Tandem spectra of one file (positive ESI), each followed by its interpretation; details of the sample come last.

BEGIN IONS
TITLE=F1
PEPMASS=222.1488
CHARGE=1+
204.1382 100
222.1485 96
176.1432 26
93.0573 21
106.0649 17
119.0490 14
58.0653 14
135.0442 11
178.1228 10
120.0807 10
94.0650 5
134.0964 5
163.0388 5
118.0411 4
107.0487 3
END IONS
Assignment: The ion is C13H20NO2+. (p = 1.00). It comes off at 3.8 min.
Peaks:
  58.0653 C3H8N+
  93.0573 C6H7N+•
  94.0650 C6H8N+
  106.0649 C7H8N+
  119.0490 C8H7O+
  120.0807 C8H10N+
  134.0964 C9H12N+ (loss of C4H8O2)
  135.0442 C8H7O2+ (loss of C5H13N)
  176.1432 C12H18N+ (loss of CH2O2)
  178.1228 C11H16NO+ (loss of C2H4O)
  204.1382 C13H18NO+ (loss of H2O)
  222.1485 C13H20NO2+ precursor

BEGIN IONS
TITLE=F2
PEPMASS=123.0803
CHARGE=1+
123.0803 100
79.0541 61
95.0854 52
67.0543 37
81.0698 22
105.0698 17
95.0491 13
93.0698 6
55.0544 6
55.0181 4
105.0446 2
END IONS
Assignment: The ion is C8H11O+. (p = 1.00). It comes off at 3.9 min.
Peaks:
  55.0181 C3H3O+ (loss of C5H8)
  55.0544 C4H7+ (loss of C4H4O)
  67.0543 C5H7+ (loss of C3H4O)
  79.0541 C6H7+ (loss of C2H4O)
  81.0698 C6H9+ (loss of C2H2O)
  93.0698 C7H9+ (loss of CH2O)
  95.0491 C6H7O+ (loss of C2H4)
  95.0854 C7H11+ (loss of CO)
  105.0698 C8H9+ (loss of H2O)
  123.0803 C8H11O+ precursor

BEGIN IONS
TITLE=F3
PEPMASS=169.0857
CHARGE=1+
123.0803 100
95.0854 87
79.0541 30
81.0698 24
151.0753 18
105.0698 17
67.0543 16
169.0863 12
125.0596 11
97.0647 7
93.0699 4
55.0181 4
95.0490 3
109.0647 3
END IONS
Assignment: The ion is C9H13O3+. (p = 1.00). It comes off at 3.9 min.
Peaks:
  55.0181 C3H3O+
  67.0543 C5H7+
  79.0541 C6H7+ (loss of C3H6O3)
  81.0698 C6H9+ (loss of C3H4O3)
  93.0699 C7H9+ (loss of C2H4O3)
  95.0854 C7H11+ (loss of C2H2O3)
  97.0647 C6H9O+ (loss of C3H4O2)
  105.0698 C8H9+ (loss of CH2O2 + H2O)
  123.0803 C8H11O+ (loss of CH2O2)
  125.0596 C7H9O2+ (loss of C2H4O)
  151.0753 C9H11O2+ (loss of H2O)
  169.0863 C9H13O3+ precursor

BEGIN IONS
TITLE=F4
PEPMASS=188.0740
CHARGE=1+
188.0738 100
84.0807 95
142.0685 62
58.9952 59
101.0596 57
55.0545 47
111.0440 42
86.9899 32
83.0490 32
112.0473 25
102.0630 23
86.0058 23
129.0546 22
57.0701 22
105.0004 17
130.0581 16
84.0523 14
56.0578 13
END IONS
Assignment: The ion is C8H14NO2S+. (p = 0.98). It comes off at 3.8 min.
Peaks:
  55.0545 C4H7+
  57.0701 C4H9+
  58.9952 C2H3S+
  83.0490 C5H7O+
  84.0807 C5H10N+
  86.0058 C3H4NS+
  86.9899 C3H3OS+
  101.0596 C5H9O2+ (loss of C3H5NS)
  105.0004 C3H5O2S+ (loss of C5H9N)
  111.0440 C6H7O2+ (loss of C2H7NS)
  142.0685 C7H12NS+ (loss of CH2O2)
  188.0738 C8H14NO2S+ precursor

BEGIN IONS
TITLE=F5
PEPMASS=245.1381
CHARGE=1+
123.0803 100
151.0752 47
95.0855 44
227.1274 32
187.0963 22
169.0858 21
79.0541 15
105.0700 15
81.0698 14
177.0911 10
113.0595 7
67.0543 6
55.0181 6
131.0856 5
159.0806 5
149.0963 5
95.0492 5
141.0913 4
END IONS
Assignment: The ion is C12H21O5+. (p = 1.00). It comes off at 3.9 min.
Peaks:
  55.0181 C3H3O+
  67.0543 C5H7+
  79.0541 C6H7+
  81.0698 C6H9+
  95.0492 C6H7O+
  95.0855 C7H11+
  105.0700 C8H9+
  113.0595 C6H9O2+
  123.0803 C8H11O+
  131.0856 C10H11+
  141.0913 C8H13O2+
  149.0963 C10H13O+ (loss of C2H8O4)
  151.0752 C9H11O2+ (loss of C3H10O3)
  159.0806 C11H11O+ (loss of CH10O4)
  169.0858 C9H13O3+ (loss of C3H8O2)
  177.0911 C11H13O2+ (loss of CH8O3)
  187.0963 C9H15O4+ (loss of C3H6O)
  227.1274 C12H19O4+ (loss of H2O)

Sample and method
Organism or sample type: Mus musculus
Instrument: Q Exactive
Extract: 70% methanol
Material: blood serum
Study: BAAT knockout mouse metabolome
MassIVE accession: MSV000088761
